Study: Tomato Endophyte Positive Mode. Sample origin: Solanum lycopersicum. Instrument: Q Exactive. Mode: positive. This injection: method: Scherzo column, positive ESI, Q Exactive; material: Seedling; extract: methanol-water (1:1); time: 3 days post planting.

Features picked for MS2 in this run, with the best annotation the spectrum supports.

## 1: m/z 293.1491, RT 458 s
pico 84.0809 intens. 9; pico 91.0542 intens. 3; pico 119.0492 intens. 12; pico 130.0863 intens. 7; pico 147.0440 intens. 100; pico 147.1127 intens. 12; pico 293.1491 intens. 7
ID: Ion C15H21N2O4+, likely [M+H]+ of C15H20N2O4; structure open. Confidence 1.00.
Peak assignments: 293.1491 C15H21N2O4+ precursor; 147.1127 C6H15N2O2+ (loss of C9H6O2); 147.0440 C9H7O2+ (loss of C6H14N2O2); 130.0863 C6H12NO2+ (loss of C9H9NO2); 119.0492 C8H7O+ (loss of C7H14N2O3); 84.0809 C5H10N+
Possible structures for C15H20N2O4 [M+H]+ (probability): NC(CCCCNC(=O)C=Cc1ccc(O)cc1)C(=O)O (in silico) (0.25); something else (0.75)

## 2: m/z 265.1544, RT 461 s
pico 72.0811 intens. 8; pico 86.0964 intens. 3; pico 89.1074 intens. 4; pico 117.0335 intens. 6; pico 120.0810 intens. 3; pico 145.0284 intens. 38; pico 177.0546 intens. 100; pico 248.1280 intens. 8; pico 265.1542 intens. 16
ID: Neutral formula C14H20N2O3 ([M+H]+); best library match Feruloylputrescine, SMILES C(N)CCCNC(=O)C=Cc1ccc(O)c(OC)c1.
Peak assignments: 265.1542 C14H21N2O3+ precursor; 248.1280 C14H18NO3+ (loss of NH3); 177.0546 C10H9O3+ feruloyl acylium; 145.0284 C9H5O2+ (loss of C5H16N2O); 117.0335 C8H5O+ (loss of C6H16N2O2); 89.1074 C4H13N2+ (*NCCCCN); 72.0811 C4H10N+ (*CCCCN)

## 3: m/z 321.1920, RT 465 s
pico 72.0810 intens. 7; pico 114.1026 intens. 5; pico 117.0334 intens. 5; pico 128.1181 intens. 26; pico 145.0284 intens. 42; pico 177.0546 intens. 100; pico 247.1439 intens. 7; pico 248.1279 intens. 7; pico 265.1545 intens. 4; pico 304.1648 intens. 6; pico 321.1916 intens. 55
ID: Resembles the [M+H]+ spectrum of Feruloyl agmatine (COc1cc(C=CC(=O)NCCCCN=C(N)N)ccc1O, m/z 307.1765); the precursor differs by +CH2. 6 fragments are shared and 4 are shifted. So [M+H]+ of C16H24N4O3. The link is tentative.
Peak assignments: 321.1916 C16H25N4O3+ precursor; 304.1648 C16H22N3O3+ (loss of NH3); 248.1279 C14H18NO3+ (loss of C2H7N3); 247.1439 C14H19N2O2+ (loss of C2H6N2O); 177.0546 C10H9O3+ (loss of C6H16N4); 145.0284 C9H5O2+ (loss of C7H20N4O); 128.1181 C6H14N3+ (loss of C10H11NO3); 117.0334 C8H5O+; 114.1026 C5H12N3+

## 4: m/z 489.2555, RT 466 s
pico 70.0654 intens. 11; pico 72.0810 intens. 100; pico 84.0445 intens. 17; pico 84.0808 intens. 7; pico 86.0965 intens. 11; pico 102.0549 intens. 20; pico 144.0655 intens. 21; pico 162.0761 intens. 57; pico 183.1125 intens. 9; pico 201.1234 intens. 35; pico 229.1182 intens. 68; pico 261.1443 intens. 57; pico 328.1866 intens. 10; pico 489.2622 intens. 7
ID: Ion C21H37N4O9+, likely [M+H]+ of C21H36N4O9; structure open. Confidence 1.00.
Peak assignments: 328.1866 C15H26N3O5+ (loss of C6H11NO4); 261.1443 C11H21N2O5+; 229.1182 C10H17N2O4+; 201.1234 C9H17N2O3+; 183.1125 C9H15N2O2+; 162.0761 C6H12NO4+; 144.0655 C6H10NO3+; 102.0549 C4H8NO2+; 86.0965 C5H12N+; 84.0808 C5H10N+; 84.0445 C4H6NO+; 72.0810 C4H10N+; 70.0654 C4H8N+

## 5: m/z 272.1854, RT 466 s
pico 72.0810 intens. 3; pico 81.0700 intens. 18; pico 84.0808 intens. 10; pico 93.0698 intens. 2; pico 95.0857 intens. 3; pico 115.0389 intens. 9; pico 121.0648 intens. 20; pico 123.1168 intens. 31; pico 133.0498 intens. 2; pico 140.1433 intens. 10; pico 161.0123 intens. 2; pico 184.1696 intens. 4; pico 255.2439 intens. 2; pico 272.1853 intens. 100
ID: Ion C14H26NO4+, likely [M+H]+ of C14H25NO4; structure open. Confidence 0.94.
Peak assignments: 272.1853 C14H26NO4+ precursor; 184.1696 C11H22NO+ (loss of C3H4O3); 140.1433 C9H18N+ (loss of C5H8O4); 133.0498 C5H9O4+ (loss of C9H17N); 123.1168 C9H15+ (loss of C5H11NO4); 121.0648 C8H9O+ (loss of C6H17NO3); 115.0389 C5H7O3+ (loss of C9H19NO); 95.0857 C7H11+ (loss of C7H15NO4); 93.0698 C7H9+ (loss of C7H17NO4); 84.0808 C5H10N+ (loss of C9H16O4); 81.0700 C6H9+ (loss of C8H17NO4); 72.0810 C4H10N+
Possible structures for C14H25NO4 [M+H]+ (probability): CC1(C)CC(OC(=O)CCCC(=O)O)CC(C)(C)N1 (0.44); COC(=O)CCC(=O)OC1CC(C)(C)NC(C)(C)C1 (0.19); CC(CC(=O)OC1CC(C)(C)NC(C)(C)C1)C(=O)O (0.05); something else (0.32)

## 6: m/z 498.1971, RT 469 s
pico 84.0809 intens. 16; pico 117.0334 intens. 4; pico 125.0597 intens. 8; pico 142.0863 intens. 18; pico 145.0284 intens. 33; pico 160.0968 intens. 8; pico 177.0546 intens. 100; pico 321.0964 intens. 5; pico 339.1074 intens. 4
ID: Composition C23H32NO11+; not identified further. Confidence 0.95.
Peak assignments: 339.1074 C16H19O8+ (loss of C7H13NO3); 321.0964 C16H17O7+ (loss of C7H15NO4); 177.0546 C10H9O3+; 160.0968 C7H14NO3+; 145.0284 C9H5O2+; 142.0863 C7H12NO2+; 125.0597 C7H9O2+; 117.0334 C8H5O+; 84.0809 C5H10N+

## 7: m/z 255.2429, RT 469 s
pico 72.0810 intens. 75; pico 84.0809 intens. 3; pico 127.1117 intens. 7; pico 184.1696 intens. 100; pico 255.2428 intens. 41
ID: Composition C15H31N2O+; not identified further. Confidence 0.99.
Peak assignments: 255.2428 C15H31N2O+ precursor; 184.1696 C11H22NO+ (loss of C4H9N); 127.1117 C8H15O+ (loss of C7H16N2); 72.0810 C4H10N+ (loss of C11H21NO)
Possible structures for C15H30N2O [M+H]+ (probability): CCCCCCCC(=O)NCCCN1CCCC1 (in silico) (0.15); something else (0.85)

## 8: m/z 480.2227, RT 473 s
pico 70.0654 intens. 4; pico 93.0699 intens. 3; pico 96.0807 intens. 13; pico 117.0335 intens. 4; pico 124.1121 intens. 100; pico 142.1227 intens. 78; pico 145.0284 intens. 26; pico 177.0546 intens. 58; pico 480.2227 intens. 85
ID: Composition C24H34NO9+; not identified further. Confidence 0.95.
Peak assignments: 480.2227 C24H34NO9+ precursor; 177.0546 C10H9O3+; 145.0284 C9H5O2+; 142.1227 C8H16NO+; 124.1121 C8H14N+; 96.0807 C6H10N+

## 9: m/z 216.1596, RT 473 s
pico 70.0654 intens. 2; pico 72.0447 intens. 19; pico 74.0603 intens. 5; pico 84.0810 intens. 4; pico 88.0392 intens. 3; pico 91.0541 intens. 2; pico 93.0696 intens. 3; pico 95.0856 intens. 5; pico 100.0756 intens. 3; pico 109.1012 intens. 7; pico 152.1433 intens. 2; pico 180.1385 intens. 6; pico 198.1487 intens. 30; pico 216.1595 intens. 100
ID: Ion C11H22NO3+, likely [M+H]+ of C11H21NO3; structure open. Confidence 0.78.
Peak assignments: 216.1595 C11H22NO3+ precursor; 198.1487 C11H20NO2+ (loss of H2O); 180.1385 C11H18NO+ (loss of 2 H2O); 152.1433 C10H18N+ (loss of CH2O2 + H2O); 109.1012 C8H13+ (loss of C3H9NO3); 100.0756 C5H10NO+ (loss of C6H12O2); 95.0856 C7H11+ (loss of C4H11NO3); 93.0696 C7H9+ (loss of C4H13NO3); 91.0541 C7H7+ (loss of C4H15NO3); 88.0392 C3H6NO2+ (loss of C8H16O); 84.0810 C5H10N+ (loss of C6H12O3); 74.0603 C3H8NO+ (loss of C8H14O2); 72.0447 C3H6NO+ (loss of C8H16O2); 70.0654 C4H8N+ (loss of C7H14O3)

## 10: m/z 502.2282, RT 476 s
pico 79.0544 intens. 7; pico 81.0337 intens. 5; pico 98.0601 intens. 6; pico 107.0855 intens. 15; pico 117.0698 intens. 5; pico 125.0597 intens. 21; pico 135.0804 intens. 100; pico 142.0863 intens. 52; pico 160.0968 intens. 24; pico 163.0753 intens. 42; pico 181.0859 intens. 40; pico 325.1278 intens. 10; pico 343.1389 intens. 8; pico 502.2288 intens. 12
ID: Best ion formula, uncertain: C23H36NO11+. Confidence 0.66.
Peak assignments: 502.2288 C23H36NO11+ precursor; 343.1389 C16H23O8+ (loss of C7H13NO3); 325.1278 C16H21O7+ (loss of C7H15NO4); 181.0859 C10H13O3+; 163.0753 C10H11O2+; 160.0968 C7H14NO3+; 142.0863 C7H12NO2+; 135.0804 C9H11O+; 125.0597 C7H9O2+; 117.0698 C9H9+; 107.0855 C8H11+; 98.0601 C5H8NO+; 81.0337 C5H5O+; 79.0544 C6H7+

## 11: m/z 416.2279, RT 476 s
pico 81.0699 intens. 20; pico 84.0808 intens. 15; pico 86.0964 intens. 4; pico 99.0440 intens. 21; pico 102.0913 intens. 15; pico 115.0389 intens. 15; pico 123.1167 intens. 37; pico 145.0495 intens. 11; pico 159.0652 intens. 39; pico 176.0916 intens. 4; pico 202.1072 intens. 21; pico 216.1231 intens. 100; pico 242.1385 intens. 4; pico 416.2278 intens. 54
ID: Ion C20H34NO8+, likely [M+H]+ of C20H33NO8; structure open. Confidence 0.94.
Peak assignments: 416.2278 C20H34NO8+ precursor; 242.1385 C12H20NO4+ (loss of C8H14O4); 216.1231 C10H18NO4+; 202.1072 C9H16NO4+; 176.0916 C7H14NO4+; 159.0652 C7H11O4+; 145.0495 C6H9O4+; 123.1167 C9H15+; 115.0389 C5H7O3+; 102.0913 C5H12NO+; 99.0440 C5H7O2+; 84.0808 C5H10N+; 81.0699 C6H9+

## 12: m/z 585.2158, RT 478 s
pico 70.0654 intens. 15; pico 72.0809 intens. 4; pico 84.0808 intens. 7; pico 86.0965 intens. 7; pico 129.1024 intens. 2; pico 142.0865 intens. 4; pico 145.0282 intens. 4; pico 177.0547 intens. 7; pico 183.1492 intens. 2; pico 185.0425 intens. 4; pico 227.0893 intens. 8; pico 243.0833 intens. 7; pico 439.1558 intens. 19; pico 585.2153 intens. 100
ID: Unassigned.

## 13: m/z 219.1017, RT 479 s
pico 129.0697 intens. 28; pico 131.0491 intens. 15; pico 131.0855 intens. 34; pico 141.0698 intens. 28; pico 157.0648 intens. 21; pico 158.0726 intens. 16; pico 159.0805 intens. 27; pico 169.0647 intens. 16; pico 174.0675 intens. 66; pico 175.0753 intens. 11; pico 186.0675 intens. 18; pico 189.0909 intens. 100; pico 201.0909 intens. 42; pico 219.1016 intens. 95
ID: Composition C13H15O3+; not identified further. Confidence 1.00.
Peak assignments: 219.1016 C13H15O3+ precursor; 201.0909 C13H13O2+ (loss of H2O); 189.0909 C12H13O2+ (loss of CH2O); 186.0675 C12H10O2+•; 175.0753 C11H11O2+ (loss of C2H4O); 174.0675 C11H10O2+•; 169.0647 C12H9O+ (loss of CH6O2); 159.0805 C11H11O+ (loss of C2H4O2); 158.0726 C11H10O+•; 157.0648 C11H9O+ (loss of C2H6O2); 141.0698 C11H9+ (loss of C2H6O3); 131.0855 C10H11+ (loss of C3H4O3); 131.0491 C9H7O+ (loss of C4H8O2); 129.0697 C10H9+ (loss of C3H6O3)

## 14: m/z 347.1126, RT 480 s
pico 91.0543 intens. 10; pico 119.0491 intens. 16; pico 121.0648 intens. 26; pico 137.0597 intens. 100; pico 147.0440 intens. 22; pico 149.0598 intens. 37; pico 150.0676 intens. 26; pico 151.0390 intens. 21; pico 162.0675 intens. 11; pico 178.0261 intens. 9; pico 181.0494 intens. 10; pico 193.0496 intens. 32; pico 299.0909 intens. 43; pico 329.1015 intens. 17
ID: Composition C18H19O7+; not identified further. Confidence 1.00.
Peak assignments: 329.1015 C18H17O6+ (loss of H2O); 299.0909 C17H15O5+ (loss of CH4O2); 193.0496 C10H9O4+ (loss of C8H10O3); 181.0494 C9H9O4+ (loss of C9H10O3); 162.0675 C10H10O2+•; 151.0390 C8H7O3+ (loss of C10H12O4); 150.0676 C9H10O2+•; 149.0598 C9H9O2+ (loss of C9H10O5); 147.0440 C9H7O2+; 137.0597 C8H9O2+; 121.0648 C8H9O+; 119.0491 C8H7O+; 91.0543 C7H7+
Possible structures (probability): guaiacylglycerol-beta-vanillic acid ether, COc1cc(C(O)C(CO)Oc2ccc(C(=O)O)cc2OC)ccc1O as [M+H-H2O]+ (0.27); COc1cc(C2Oc3cc(C=O)cc(OC)c3OC2CO)ccc1O as [M+H]+ (0.05); COc1cc(C2Oc3c(OC)cc(C(=O)O)cc3C2CO)ccc1O as [M+H]+ (0.05); something else (0.63)

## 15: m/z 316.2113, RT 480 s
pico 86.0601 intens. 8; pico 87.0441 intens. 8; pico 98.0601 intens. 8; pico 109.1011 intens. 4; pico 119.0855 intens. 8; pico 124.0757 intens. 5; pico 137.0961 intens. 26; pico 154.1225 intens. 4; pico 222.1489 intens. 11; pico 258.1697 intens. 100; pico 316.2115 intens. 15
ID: Best ion formula, uncertain: C16H30NO5+. Confidence 0.61.
Peak assignments: 316.2115 C16H30NO5+ precursor; 258.1697 C13H24NO4+ (loss of C3H6O); 222.1489 C13H20NO2+ (loss of C3H10O3); 137.0961 C9H13O+ (loss of C7H17NO4); 124.0757 C7H10NO+ (loss of C9H20O4); 119.0855 C9H11+ (loss of C7H19NO5); 109.1011 C8H13+; 98.0601 C5H8NO+; 87.0441 C4H7O2+; 86.0601 C4H8NO+

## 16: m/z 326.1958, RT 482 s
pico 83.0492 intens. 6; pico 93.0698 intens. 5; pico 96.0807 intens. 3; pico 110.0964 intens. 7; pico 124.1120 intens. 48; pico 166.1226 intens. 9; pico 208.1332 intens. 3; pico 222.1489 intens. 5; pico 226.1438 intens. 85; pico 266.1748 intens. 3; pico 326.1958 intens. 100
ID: Composition C17H28NO5+; not identified further. Confidence 1.00.
Peak assignments: 326.1958 C17H28NO5+ precursor; 226.1438 C12H20NO3+ (loss of C5H8O2); 222.1489 C13H20NO2+ (loss of C4H8O3); 166.1226 C10H16NO+ (loss of C7H12O4); 124.1120 C8H14N+; 110.0964 C7H12N+; 93.0698 C7H9+; 83.0492 C5H7O+

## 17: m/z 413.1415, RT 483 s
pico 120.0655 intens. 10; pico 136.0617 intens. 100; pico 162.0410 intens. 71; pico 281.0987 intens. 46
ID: Putatively N6-Threonylcarbamoyladenosine (C15H20N6O8, [M+H]+): CC(O)C(NC(=O)Nc1ncnc2c1ncn2C1OC(CO)C(O)C1O)C(=O)O.
Peak assignments: 281.0987 C10H13N6O4+ (*n1cnc2c(NC(=O)NC(C(=O)O)C(C)O)ncnc21); 162.0410 C6H4N5O+; 136.0617 C5H6N5+ protonated adenine; 120.0655 C4H10NO3+ (*NC(C(=O)O)C(C)O)

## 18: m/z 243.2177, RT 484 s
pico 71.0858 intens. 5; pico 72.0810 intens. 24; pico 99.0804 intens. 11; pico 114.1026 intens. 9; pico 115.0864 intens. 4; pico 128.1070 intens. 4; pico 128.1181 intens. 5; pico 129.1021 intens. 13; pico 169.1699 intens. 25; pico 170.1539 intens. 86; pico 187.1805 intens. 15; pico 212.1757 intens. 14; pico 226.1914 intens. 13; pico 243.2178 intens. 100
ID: Ion C12H27N4O+, likely [M+H]+ of C12H26N4O; structure open. Confidence 0.81.
Peak assignments: 243.2178 C12H27N4O+ precursor; 226.1914 C12H24N3O+ (loss of NH3); 212.1757 C11H22N3O+ (loss of CH5N); 187.1805 C10H23N2O+ (loss of C2H4N2); 170.1539 C10H20NO+ (loss of C2H7N3); 169.1699 C10H21N2+ (loss of C2H6N2O); 129.1021 C6H13N2O+ (loss of C6H14N2); 128.1181 C6H14N3+ (loss of C6H13NO); 128.1070 C7H14NO+ (loss of C5H13N3); 115.0864 C5H11N2O+ (loss of C7H16N2); 114.1026 C5H12N3+ (loss of C7H15NO); 99.0804 C6H11O+ (loss of C6H16N4); 72.0810 C4H10N+ (loss of C8H17N3O); 71.0858 C5H11+ (loss of C7H16N4O)

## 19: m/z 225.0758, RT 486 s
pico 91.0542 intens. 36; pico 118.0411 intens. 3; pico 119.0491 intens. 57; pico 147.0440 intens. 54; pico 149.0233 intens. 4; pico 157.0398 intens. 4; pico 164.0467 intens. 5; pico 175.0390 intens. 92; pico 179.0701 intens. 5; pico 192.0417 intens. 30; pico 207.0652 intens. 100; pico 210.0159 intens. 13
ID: C11H12O5, seen as [M+H]+. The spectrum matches Sinapic acid, COc1cc(C=CC(=O)O)cc(OC)c1O (MSI level 2).
Peak assignments: 207.0652 C11H11O4+ (loss of H2O); 192.0417 C10H8O4+•; 179.0701 C10H11O3+ (loss of CH2O2); 175.0390 C10H7O3+ (loss of CH6O2); 149.0233 C8H5O3+ (loss of C3H8O2); 147.0440 C9H7O2+ coumaroyl acylium; 119.0491 C8H7O+ (loss of C3H6O4); 91.0542 C7H7+ benzyl/tropylium

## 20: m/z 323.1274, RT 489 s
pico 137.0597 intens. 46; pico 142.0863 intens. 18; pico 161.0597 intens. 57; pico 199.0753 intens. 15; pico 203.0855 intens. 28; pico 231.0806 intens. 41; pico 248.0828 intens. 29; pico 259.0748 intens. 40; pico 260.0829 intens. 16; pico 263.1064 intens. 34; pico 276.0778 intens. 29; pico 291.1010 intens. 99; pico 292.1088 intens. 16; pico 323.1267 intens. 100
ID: Composition C20H19O4+; not identified further. Confidence 1.00.
Peak assignments: 323.1267 C20H19O4+ precursor; 292.1088 C19H16O3+•; 291.1010 C19H15O3+ (loss of CH4O); 276.0778 C18H12O3+•; 263.1064 C18H15O2+ (loss of C2H4O2); 260.0829 C18H12O2+•; 259.0748 C18H11O2+ (loss of C2H8O2); 248.0828 C17H12O2+•; 231.0806 C17H11O+ (loss of C3H8O3); 203.0855 C16H11+ (loss of C4H8O4); 199.0753 C13H11O2+ (loss of C7H8O2); 161.0597 C10H9O2+ (loss of C10H10O2); 137.0597 C8H9O2+ (loss of C12H10O2)

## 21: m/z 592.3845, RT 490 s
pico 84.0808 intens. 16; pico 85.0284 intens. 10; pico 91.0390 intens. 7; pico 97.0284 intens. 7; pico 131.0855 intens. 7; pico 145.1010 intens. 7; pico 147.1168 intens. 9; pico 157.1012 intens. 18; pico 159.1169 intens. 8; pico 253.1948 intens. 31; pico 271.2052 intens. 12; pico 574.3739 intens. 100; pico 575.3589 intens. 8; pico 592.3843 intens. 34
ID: Ion C33H54NO8+, likely [M+H]+ of C33H53NO8; structure open. Confidence 0.99.
Peak assignments: 592.3843 C33H54NO8+ precursor; 575.3589 C33H51O8+ (loss of NH3); 574.3739 C33H52NO7+ (loss of H2O); 271.2052 C19H27O+; 253.1948 C19H25+; 159.1169 C12H15+; 157.1012 C12H13+; 147.1168 C11H15+; 145.1010 C11H13+; 131.0855 C10H11+; 97.0284 C5H5O2+; 91.0390 C3H7O3+; 85.0284 C4H5O2+; 84.0808 C5H10N+
Possible structures for C33H53NO8 [M+H]+ (probability): CC1CNC2(OC3CC4C5CC=C6CC(OC7OC(CO)C(O)C(O)C7O)CCC6(C)C5CCC4(C)C3C2C)C(O)C1 (in silico) (0.15); something else (0.85)

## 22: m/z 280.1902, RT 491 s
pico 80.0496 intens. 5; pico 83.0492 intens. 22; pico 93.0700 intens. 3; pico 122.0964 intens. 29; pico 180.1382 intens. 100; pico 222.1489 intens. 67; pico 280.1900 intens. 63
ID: Composition C16H26NO3+; not identified further. Confidence 0.99.
Peak assignments: 280.1900 C16H26NO3+ precursor; 222.1489 C13H20NO2+ (loss of C3H6O); 180.1382 C11H18NO+ (loss of C5H8O2); 122.0964 C8H12N+ (loss of C8H14O3); 83.0492 C5H7O+ (loss of C11H19NO2); 80.0496 C5H6N+

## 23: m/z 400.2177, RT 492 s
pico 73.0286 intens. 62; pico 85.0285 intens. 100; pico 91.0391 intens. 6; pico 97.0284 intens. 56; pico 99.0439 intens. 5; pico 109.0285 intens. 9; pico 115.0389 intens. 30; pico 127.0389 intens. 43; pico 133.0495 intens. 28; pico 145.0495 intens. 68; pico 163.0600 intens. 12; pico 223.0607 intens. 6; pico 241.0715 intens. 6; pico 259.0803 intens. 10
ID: Ion C16H34NO10+, likely [M+NH4]+ of C16H30O10; structure open. Class: Fatty Acyls. Confidence 0.99.
Peak assignments: 163.0600 C6H11O5+; 145.0495 C6H9O4+; 133.0495 C5H9O4+; 127.0389 C6H7O3+; 115.0389 C5H7O3+; 109.0285 C6H5O2+; 99.0439 C5H7O2+; 97.0284 C5H5O2+; 91.0391 C3H7O3+; 85.0285 C4H5O2+; 73.0286 C3H5O2+
Possible structures for C16H30O10 [M+NH4]+ (probability): CC(C)CCOC1OC(COC2OCC(O)C(O)C2O)C(O)C(O)C1O (0.10); CCCCCOC1OC(COC2OCC(O)C(O)C2O)C(O)C(O)C1O (in silico) (0.08); something else (0.82)

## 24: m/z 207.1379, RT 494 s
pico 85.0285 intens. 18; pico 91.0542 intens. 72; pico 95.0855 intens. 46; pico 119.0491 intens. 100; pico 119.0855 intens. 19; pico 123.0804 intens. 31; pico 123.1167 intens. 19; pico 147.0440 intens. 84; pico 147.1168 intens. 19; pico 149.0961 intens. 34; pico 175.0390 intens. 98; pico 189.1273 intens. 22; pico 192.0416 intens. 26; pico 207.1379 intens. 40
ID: Composition C13H19O2+; not identified further. Confidence 0.98.
Peak assignments: 207.1379 C13H19O2+ precursor; 189.1273 C13H17O+ (loss of H2O); 149.0961 C10H13O+ (loss of C3H6O); 147.1168 C11H15+ (loss of C2H4O2); 123.1167 C9H15+ (loss of C4H4O2); 123.0804 C8H11O+ (loss of C5H8O); 119.0855 C9H11+ (loss of C4H8O2); 119.0491 C8H7O+ (loss of C5H12O); 95.0855 C7H11+ (loss of C6H8O2); 91.0542 C7H7+ (loss of C6H12O2); 85.0285 C4H5O2+ (loss of C9H14)
Possible structures for C13H18O2 [M+H]+ (probability): 3,5,5-trimethyl-4-[(E)-3-oxobut-1-enyl]cyclohex-2-en-1-one, CC(=O)C=CC1C(C)=CC(=O)CC1(C)C (0.08); 4-Oxo-b-ionone, CC(=O)C=CC1=C(C)C(=O)CCC1(C)C (0.03); something else (0.89)

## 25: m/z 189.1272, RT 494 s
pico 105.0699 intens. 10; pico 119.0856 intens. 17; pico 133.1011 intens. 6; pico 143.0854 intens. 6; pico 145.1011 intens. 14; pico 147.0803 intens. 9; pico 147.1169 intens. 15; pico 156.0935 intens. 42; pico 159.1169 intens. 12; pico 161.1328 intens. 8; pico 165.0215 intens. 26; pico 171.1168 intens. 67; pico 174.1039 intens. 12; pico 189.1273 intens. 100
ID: Composition C13H17O+; not identified further. Confidence 1.00.
Peak assignments: 189.1273 C13H17O+ precursor; 174.1039 C12H14O+•; 171.1168 C13H15+ (loss of H2O); 161.1328 C12H17+ (loss of CO); 159.1169 C12H15+ (loss of CH2O); 156.0935 C12H12+•; 147.1169 C11H15+ (loss of C2H2O); 147.0803 C10H11O+ (loss of C3H6); 145.1011 C11H13+ (loss of C2H4O); 143.0854 C11H11+ (loss of C2H6O); 133.1011 C10H13+ (loss of C3H4O); 119.0856 C9H11+ (loss of C4H6O); 105.0699 C8H9+ (loss of C5H8O)

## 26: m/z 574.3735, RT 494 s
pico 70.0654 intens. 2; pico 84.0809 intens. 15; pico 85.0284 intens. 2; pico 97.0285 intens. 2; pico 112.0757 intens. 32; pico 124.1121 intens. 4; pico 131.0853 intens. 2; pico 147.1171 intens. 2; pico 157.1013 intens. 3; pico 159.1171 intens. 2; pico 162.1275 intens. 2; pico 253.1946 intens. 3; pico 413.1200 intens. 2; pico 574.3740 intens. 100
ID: Composition C33H52NO7+; not identified further. Confidence 0.93.
Peak assignments: 574.3740 C33H52NO7+ precursor; 253.1946 C19H25+; 162.1275 C11H16N+; 159.1171 C12H15+; 157.1013 C12H13+; 147.1171 C11H15+; 131.0853 C10H11+; 124.1121 C8H14N+; 112.0757 C6H10NO+; 97.0285 C5H5O2+; 85.0284 C4H5O2+; 84.0809 C5H10N+; 70.0654 C4H8N+

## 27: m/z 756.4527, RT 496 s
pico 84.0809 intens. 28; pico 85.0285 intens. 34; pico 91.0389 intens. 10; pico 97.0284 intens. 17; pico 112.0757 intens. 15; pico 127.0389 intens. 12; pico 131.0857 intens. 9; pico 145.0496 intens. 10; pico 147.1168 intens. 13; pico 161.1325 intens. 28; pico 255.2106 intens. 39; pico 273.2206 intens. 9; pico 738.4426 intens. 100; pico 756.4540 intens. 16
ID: Ion C39H66NO13+, likely [M+H]+ of C39H65NO13; structure open. Confidence 0.99.
Peak assignments: 756.4540 C39H66NO13+ precursor; 738.4426 C39H64NO12+ (loss of H2O); 273.2206 C19H29O+; 255.2106 C19H27+; 161.1325 C12H17+; 147.1168 C11H15+; 145.0496 C6H9O4+; 131.0857 C10H11+; 127.0389 C6H7O3+; 112.0757 C6H10NO+; 97.0284 C5H5O2+; 91.0389 C3H7O3+; 85.0285 C4H5O2+; 84.0809 C5H10N+
Possible structures for C39H65NO13 [M+H]+ (probability): CC1CNC2(OC3CC4C5CCC6CC(OC7OC(CO)C(OC8OC(CO)C(O)C(O)C8O)C(O)C7O)CCC6(C)C5CCC4(C)C3C2C)C(O)C1 (in silico) (0.07); CC1CNC2(OC3CC4C5CCC6CC(OC7OC(CO)C(O)C(O)C7OC7OC(CO)C(O)C(O)C7O)CCC6(C)C5CCC4(C)C3C2C)C(O)C1 (in silico) (0.06); something else (0.87)

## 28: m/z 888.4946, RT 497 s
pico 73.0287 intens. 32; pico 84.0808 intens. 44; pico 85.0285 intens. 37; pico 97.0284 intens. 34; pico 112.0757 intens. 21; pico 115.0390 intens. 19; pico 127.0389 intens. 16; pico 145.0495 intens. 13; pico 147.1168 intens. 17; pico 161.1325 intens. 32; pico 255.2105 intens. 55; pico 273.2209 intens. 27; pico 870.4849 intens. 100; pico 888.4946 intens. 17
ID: Ion C44H74NO17+, likely [M+H]+ of C44H73NO17; structure open. Confidence 0.99.
Peak assignments: 888.4946 C44H74NO17+ precursor; 870.4849 C44H72NO16+ (loss of H2O); 273.2209 C19H29O+; 255.2105 C19H27+; 161.1325 C12H17+; 147.1168 C11H15+; 145.0495 C6H9O4+; 127.0389 C6H7O3+; 115.0390 C5H7O3+; 112.0757 C6H10NO+; 97.0284 C5H5O2+; 85.0285 C4H5O2+; 84.0808 C5H10N+; 73.0287 C3H5O2+

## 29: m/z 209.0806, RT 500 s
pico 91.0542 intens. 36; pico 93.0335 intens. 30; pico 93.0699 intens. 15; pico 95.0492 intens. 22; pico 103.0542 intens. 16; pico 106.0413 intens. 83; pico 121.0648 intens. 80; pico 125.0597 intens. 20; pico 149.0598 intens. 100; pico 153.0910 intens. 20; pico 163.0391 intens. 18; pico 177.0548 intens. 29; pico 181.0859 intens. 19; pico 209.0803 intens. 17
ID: Composition C11H13O4+; not identified further. Confidence 1.00.
Peak assignments: 209.0803 C11H13O4+ precursor; 181.0859 C10H13O3+ (loss of CO); 177.0548 C10H9O3+ (loss of CH4O); 163.0391 C9H7O3+ (loss of C2H6O); 153.0910 C9H13O2+ (loss of C2O2); 149.0598 C9H9O2+ (loss of C2H4O2); 125.0597 C7H9O2+ (loss of C4H4O2); 121.0648 C8H9O+ (loss of C3H4O3); 106.0413 C7H6O+•; 103.0542 C8H7+ (loss of C3H6O4); 95.0492 C6H7O+ (loss of C5H6O3); 93.0699 C7H9+ (loss of C4H4O4); 93.0335 C6H5O+ (loss of C5H8O3); 91.0542 C7H7+ (loss of C4H6O4)

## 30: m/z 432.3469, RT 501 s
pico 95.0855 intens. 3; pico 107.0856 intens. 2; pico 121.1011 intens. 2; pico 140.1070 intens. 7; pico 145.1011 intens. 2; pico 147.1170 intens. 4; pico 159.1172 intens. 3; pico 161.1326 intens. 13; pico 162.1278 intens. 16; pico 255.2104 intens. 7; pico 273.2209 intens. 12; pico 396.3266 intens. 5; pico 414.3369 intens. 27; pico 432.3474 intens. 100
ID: Composition C27H46NO3+; not identified further. Class: Steroids and steroid derivatives. Confidence 1.00.
Peak assignments: 432.3474 C27H46NO3+ precursor; 414.3369 C27H44NO2+ (loss of H2O); 396.3266 C27H42NO+ (loss of 2 H2O); 273.2209 C19H29O+ (loss of C8H17NO2); 255.2104 C19H27+ (loss of C8H19NO3); 162.1278 C11H16N+; 161.1326 C12H17+; 159.1172 C12H15+; 147.1170 C11H15+; 145.1011 C11H13+; 140.1070 C8H14NO+; 121.1011 C9H13+; 107.0856 C8H11+; 95.0855 C7H11+

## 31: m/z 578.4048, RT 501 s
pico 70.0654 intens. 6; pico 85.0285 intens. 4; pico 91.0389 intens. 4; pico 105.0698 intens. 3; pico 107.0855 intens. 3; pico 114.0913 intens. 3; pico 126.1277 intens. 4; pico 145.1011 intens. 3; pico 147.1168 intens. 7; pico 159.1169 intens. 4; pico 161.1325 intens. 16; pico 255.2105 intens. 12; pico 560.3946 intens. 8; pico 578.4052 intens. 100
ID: Composition C33H56NO7+; not identified further. Confidence 1.00.
Peak assignments: 578.4052 C33H56NO7+ precursor; 560.3946 C33H54NO6+ (loss of H2O); 255.2105 C19H27+; 161.1325 C12H17+; 159.1169 C12H15+; 147.1168 C11H15+; 145.1011 C11H13+; 126.1277 C8H16N+; 114.0913 C6H12NO+; 107.0855 C8H11+; 105.0698 C8H9+; 91.0389 C3H7O3+; 85.0285 C4H5O2+; 70.0654 C4H8N+

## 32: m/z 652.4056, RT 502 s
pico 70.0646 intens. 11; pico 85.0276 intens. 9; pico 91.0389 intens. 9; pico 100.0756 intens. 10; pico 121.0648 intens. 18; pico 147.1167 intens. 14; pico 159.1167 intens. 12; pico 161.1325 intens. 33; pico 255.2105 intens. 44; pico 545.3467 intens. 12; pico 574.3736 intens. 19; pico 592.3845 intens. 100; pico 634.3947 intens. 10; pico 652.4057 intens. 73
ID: Ion C35H58NO10+, likely [M+H]+ of C35H57NO10; structure open. Confidence 0.94.
Peak assignments: 652.4057 C35H58NO10+ precursor; 634.3947 C35H56NO9+ (loss of H2O); 592.3845 C33H54NO8+ (loss of C2H4O2); 574.3736 C33H52NO7+ (loss of C2H6O3); 545.3467 C32H49O7+ (loss of C3H9NO3); 255.2105 C19H27+; 161.1325 C12H17+; 159.1167 C12H15+; 147.1167 C11H15+; 121.0648 C8H9O+; 100.0756 C5H10NO+; 91.0389 C3H7O3+; 85.0276 C4H5O2+; 70.0646 C4H8N+
Possible structures for C35H57NO10 [M+H]+ (probability): CC(=O)OC1CC(CO)CNC12OC1CC3C4CCC5CC(OC6OC(CO)C(O)C(O)C6O)CCC5(C)C4CCC3(C)C1C2C (in silico) (0.11); something else (0.89)

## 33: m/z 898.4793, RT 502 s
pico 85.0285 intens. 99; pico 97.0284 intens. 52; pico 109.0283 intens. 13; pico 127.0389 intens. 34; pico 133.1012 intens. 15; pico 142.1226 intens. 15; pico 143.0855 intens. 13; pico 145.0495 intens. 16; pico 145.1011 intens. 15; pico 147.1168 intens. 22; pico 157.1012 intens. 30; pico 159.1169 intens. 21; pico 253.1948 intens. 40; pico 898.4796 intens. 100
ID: Composition C45H72NO17+; not identified further. Class: Steroids and steroid derivatives. Confidence 0.97.
Peak assignments: 898.4796 C45H72NO17+ precursor; 253.1948 C19H25+; 159.1169 C12H15+; 157.1012 C12H13+; 147.1168 C11H15+; 145.1011 C11H13+; 145.0495 C6H9O4+; 143.0855 C11H11+; 142.1226 C8H16NO+; 133.1012 C10H13+; 127.0389 C6H7O3+; 109.0283 C6H5O2+; 97.0284 C5H5O2+; 85.0285 C4H5O2+
